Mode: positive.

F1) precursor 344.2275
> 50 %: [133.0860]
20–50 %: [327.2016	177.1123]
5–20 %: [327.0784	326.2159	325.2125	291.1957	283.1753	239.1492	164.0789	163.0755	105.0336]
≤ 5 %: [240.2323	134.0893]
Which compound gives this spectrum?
[M+NH4]+ of C14H30O8: heptaethylene glycol, OCCOCCOCCOCCOCCOCCOCCO, or an isomer much like it. Likely class: Organooxygen compounds. (p = 0.95). RT 0.6 min.
Ranked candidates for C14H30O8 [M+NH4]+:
- heptaethylene glycol, OCCOCCOCCOCCOCCOCCOCCO, p=0.48
- not listed, p=0.52
Peak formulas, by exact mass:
- 105.0336 = C7H5O+
- 163.0755 = C10H11O2+ (C4H23NO6 lost)
- 239.1492 = C10H23O6+ (C4H11NO2 lost)
- 283.1753 = C12H27O7+ (C2H7NO lost)
- 327.2016 = C14H31O8+ (NH3 lost)

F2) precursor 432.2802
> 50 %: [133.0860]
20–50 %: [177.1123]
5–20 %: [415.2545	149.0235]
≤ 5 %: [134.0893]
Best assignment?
[M+NH4]+ of C18H38O10: Nonaethylene glycol, OCCOCCOCCOCCOCCOCCOCCOCCOCCO. Likely class: Organooxygen compounds. (p = 0.91). RT 0.6 min.
Ranked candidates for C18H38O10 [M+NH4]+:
- Nonaethylene glycol, OCCOCCOCCOCCOCCOCCOCCOCCOCCO, p=0.91
- not listed, p=0.09
Peak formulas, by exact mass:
- 149.0235 = C8H5O3+
- 415.2545 = C18H39O10+ (NH3 lost)

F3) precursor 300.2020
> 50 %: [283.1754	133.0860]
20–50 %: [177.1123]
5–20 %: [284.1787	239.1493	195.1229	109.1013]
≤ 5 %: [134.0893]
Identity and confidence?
[M+NH4]+ of C12H26O7: Hexaethylene glycol, OCCOCCOCCOCCOCCOCCO. Likely class: Organooxygen compounds. (p = 0.95). RT 0.6 min.
Ranked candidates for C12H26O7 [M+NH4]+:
- Hexaethylene glycol, OCCOCCOCCOCCOCCOCCO, p=0.95
- not listed, p=0.05
Peak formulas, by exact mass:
- 109.1013 = C8H13+ (C4H17NO7 lost)
- 195.1229 = C8H19O5+ (*OCCOCCOCCOCCO)
- 239.1493 = C10H23O6+ (*OCCOCCOCCOCCOCCO)
- 283.1754 = C12H27O7+ (NH3 lost)

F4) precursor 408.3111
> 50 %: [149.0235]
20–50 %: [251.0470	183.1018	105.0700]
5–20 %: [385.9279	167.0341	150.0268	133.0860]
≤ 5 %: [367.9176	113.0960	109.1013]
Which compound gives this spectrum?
The ion is C24H42NO4+. Likely class: Benzene and substituted derivatives. (p = 0.99). RT 0.6 min.
Ranked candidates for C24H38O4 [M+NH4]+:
- Dioctyl Phthalate, CCCCCCCCOC(=O)c1ccccc1C(=O)OCCCCCCCC, p=0.11
- CCCCCCC(C)OC(=O)c1ccccc1C(=O)OC(C)CCCCCC, p=0.07
- Diisooctyl phthalate, CC(C)CCCCCOC(=O)c1ccccc1C(=O)OCCCCCC(C)C, p=0.05
- not listed, p=0.77
Peak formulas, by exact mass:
- 105.0700 = C8H9+
- 109.1013 = C8H13+
- 113.0960 = C7H13O+
- 149.0235 = C8H5O3+
- 167.0341 = C8H7O4+
- 183.1018 = C10H15O3+

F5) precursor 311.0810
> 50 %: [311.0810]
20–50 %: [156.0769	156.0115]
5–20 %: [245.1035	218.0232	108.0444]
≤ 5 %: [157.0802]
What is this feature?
Level 2: Sulfadimethoxine | C12H14N4O4S | [M+H]+ | COc1cc(NS(=O)(=O)c2ccc(N)cc2)nc(OC)n1. Belongs to Benzene and substituted derivatives. RT 3.9 min.
Peak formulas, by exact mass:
- 108.0444 = C6H6NO+
- 156.0115 = C6H6NO2S+ (*S(=O)(=O)c1ccc(N)cc1)
- 156.0769 = C6H10N3O2+ (*Nc1cc(OC)nc(OC)n1)
- 218.0232 = C6H8N3O4S+ (*S(=O)(=O)Nc1cc(OC)nc(OC)n1)
- 245.1035 = C12H13N4O2+ (H2O2S lost)
- 311.0810 = C12H15N4O4S+ precursor

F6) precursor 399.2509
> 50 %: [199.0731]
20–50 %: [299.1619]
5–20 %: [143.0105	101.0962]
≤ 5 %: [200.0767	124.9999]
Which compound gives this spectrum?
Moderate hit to Tri(butoxyethyl)phosphate, CCCCOCCOP(=O)(OCCOCCCC)OCCOCCCC; C18H39O7P as [M+H]+. The formula is firmer than the structure. (Organic acids and derivatives / Organic phosphoric acids and derivatives). RT 7.5 min.
Peak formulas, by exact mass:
- 124.9999 = C2H6O4P+
- 143.0105 = C2H8O5P+
- 199.0731 = C6H16O5P+
- 299.1619 = C12H28O6P+ (C6H12O lost)

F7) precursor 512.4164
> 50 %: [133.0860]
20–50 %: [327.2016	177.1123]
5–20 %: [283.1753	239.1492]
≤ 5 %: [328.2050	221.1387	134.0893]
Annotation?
Ion C26H58NO8+, likely [M+NH4]+ of C26H54O8; structure open. Likely class: Organooxygen compounds. (p = 0.96). RT 7.8 min.
Ranked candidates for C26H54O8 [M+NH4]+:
- Dodecylheptaglycol, CCCCCCCCCCCCOCCOCCOCCOCCOCCOCCOCCO, p=0.38
- CCCCCCCCCCC(C)OCCOCCOCCOCCOCCOCCOCCO (in silico), p=0.04
- CCCCCCCC(CCCC)OCCOCCOCCOCCOCCOCCOCCO, p=0.04
- not listed, p=0.54
Peak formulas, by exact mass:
- 221.1387 = C10H21O5+
- 239.1492 = C10H23O6+
- 283.1753 = C12H27O7+
- 327.2016 = C14H31O8+ (C12H27N lost)

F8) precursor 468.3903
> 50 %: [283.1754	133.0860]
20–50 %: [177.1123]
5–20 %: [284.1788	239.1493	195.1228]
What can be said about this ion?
Ion C24H54NO7+, likely [M+NH4]+ of C24H50O7; structure open. Likely class: Organooxygen compounds. (p = 0.96). RT 7.8 min.
Ranked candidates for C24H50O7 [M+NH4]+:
- Hexaethylene glycol monododecyl ether, CCCCCCCCCCCCOCCOCCOCCOCCOCCOCCO, p=0.30
- CCCCCCCCCCC(C)OCCOCCOCCOCCOCCOCCO (in silico), p=0.07
- CC(C)CC(C)CC(CC(C)C)OCCOCCOCCOCCOCCOCCO, p=0.07
- not listed, p=0.56
Peak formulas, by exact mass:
- 195.1228 = C8H19O5+
- 239.1493 = C10H23O6+
- 283.1754 = C12H27O7+ (C12H27N lost)

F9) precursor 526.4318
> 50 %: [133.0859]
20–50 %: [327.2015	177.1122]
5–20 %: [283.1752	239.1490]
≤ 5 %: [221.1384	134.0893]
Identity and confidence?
Ion C27H60NO8+, likely [M+NH4]+ of C27H56O8; structure open. Likely class: Organooxygen compounds. (p = 0.98). RT 8.0 min.
Ranked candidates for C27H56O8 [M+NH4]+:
- CCCCCCCCCCCCCOCCOCCOCCOCCOCCOCCOCCO, p=0.17
- CCCCCCCCCCCC(C)OCCOCCOCCOCCOCCOCCOCCO (in silico), p=0.09
- not listed, p=0.74
Peak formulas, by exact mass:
- 239.1490 = C10H23O6+
- 283.1752 = C12H27O7+
- 327.2015 = C14H31O8+ (C13H29N lost)

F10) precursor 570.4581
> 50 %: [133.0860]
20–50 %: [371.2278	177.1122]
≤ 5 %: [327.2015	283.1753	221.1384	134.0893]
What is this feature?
Ion C29H64NO9+, likely [M+NH4]+ of C29H60O9; structure open. Likely class: Organooxygen compounds. (p = 0.92). RT 8.0 min.
Ranked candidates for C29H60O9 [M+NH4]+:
- CCCCCCCCCCCC(C)OCCOCCOCCOCCOCCOCCOCCOCCO, p=0.27
- CCCCCCCCCCCCCOCCOCCOCCOCCOCCOCCOCCOCCO, p=0.18
- not listed, p=0.55
Peak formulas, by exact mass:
- 221.1384 = C10H21O5+
- 283.1753 = C12H27O7+
- 327.2015 = C14H31O8+
- 371.2278 = C16H35O9+ (C13H29N lost)

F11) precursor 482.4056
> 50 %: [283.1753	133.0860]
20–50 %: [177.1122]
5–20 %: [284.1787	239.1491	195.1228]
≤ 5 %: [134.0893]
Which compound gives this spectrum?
Ion C25H56NO7+, likely [M+NH4]+ of C25H52O7; structure open. Likely class: Organooxygen compounds. (p = 0.90). RT 8.0 min.
Ranked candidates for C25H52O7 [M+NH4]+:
- CCCCCCCCCCCCCOCCOCCOCCOCCOCCOCCO, p=0.24
- CCCCCCCCCCCC(C)OCCOCCOCCOCCOCCOCCO (in silico), p=0.08
- not listed, p=0.68
Peak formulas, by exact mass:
- 195.1228 = C8H19O5+
- 239.1491 = C10H23O6+
- 283.1753 = C12H27O7+ (C13H29N lost)

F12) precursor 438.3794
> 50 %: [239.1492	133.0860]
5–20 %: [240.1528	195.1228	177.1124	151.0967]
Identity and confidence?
Ion C23H52NO6+, likely [M+NH4]+ of C23H48O6; structure open. Likely class: Organooxygen compounds. (p = 0.92). RT 8.1 min.
Ranked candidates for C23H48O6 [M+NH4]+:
- 2-[2-[2-[2-(2-tridecoxyethoxy)ethoxy]ethoxy]ethoxy]ethanol, CCCCCCCCCCCCCOCCOCCOCCOCCOCCO, p=0.13
- CCCCCCCCCCCC(C)OCCOCCOCCOCCOCCO (in silico), p=0.12
- not listed, p=0.75
Peak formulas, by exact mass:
- 151.0967 = C6H15O4+
- 195.1228 = C8H19O5+
- 239.1492 = C10H23O6+ (C13H29N lost)

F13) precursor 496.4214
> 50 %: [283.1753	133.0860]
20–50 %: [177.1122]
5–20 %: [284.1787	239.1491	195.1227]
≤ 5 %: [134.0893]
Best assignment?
Ion C26H58NO7+, likely [M+NH4]+ of C26H54O7; structure open. Likely class: Organooxygen compounds. (p = 0.95). RT 8.3 min.
Ranked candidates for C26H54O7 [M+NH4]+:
- 3,6,9,12,15,18-Hexaoxadotriacontan-1-ol, CCCCCCCCCCCCCCOCCOCCOCCOCCOCCOCCO, p=0.43
- CCCCCCCCCCCCC(C)OCCOCCOCCOCCOCCOCCO (in silico), p=0.07
- not listed, p=0.50
Peak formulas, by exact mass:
- 195.1227 = C8H19O5+
- 239.1491 = C10H23O6+
- 283.1753 = C12H27O7+

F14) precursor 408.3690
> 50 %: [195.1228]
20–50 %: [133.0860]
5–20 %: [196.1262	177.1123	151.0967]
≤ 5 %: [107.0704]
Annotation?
Ion C22H50NO5+, likely [M+NH4]+ of C22H46O5; structure open. Likely class: Organooxygen compounds. (p = 0.91). RT 8.3 min.
Ranked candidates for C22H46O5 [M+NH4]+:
- 2-[2-[2-(2-tetradecoxyethoxy)ethoxy]ethoxy]ethanol, CCCCCCCCCCCCCCOCCOCCOCCOCCO, p=0.47
- CCCCCCCCCCC(C)CCOCCOCCOCCOCCO (in silico), p=0.03
- not listed, p=0.50
Peak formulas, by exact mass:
- 107.0704 = C4H11O3+
- 151.0967 = C6H15O4+
- 195.1228 = C8H19O5+

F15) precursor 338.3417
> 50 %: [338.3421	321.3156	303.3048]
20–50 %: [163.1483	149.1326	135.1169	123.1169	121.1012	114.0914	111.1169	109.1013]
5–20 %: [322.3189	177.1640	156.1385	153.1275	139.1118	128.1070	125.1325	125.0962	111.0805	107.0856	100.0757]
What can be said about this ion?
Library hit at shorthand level: FA 22:1 amide | C22H43NO | [M+H]+. Class: fatty acid amide. RT 8.9 min.
Peak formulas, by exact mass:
- 109.1013 = C8H13+
- 111.1169 = C8H15+
- 114.0914 = C6H12NO+
- 121.1012 = C9H13+
- 123.1169 = C9H15+
- 125.1325 = C9H17+
- 128.1070 = C7H14NO+
- 135.1169 = C10H15+
- 139.1118 = C9H15O+ (C13H29N lost)
- 149.1326 = C11H17+ (C11H27NO lost)
- 153.1275 = C10H17O+ (C12H27N lost)
- 156.1385 = C9H18NO+ (C13H26 lost)
- 163.1483 = C12H19+ (C10H25NO lost)
- 177.1640 = C13H21+ (C9H23NO lost)
- 303.3048 = C22H39+ (H2O + NH3 lost)
- 321.3156 = C22H41O+ (NH3 lost)
- 338.3421 = C22H44NO+ precursor

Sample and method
Instrument: Q Exactive
Method: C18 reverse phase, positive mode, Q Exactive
Run type: blank
Study: Populus trees 153 microbial isolates
Keywords: Populus tree, Plant-microbiome
MassIVE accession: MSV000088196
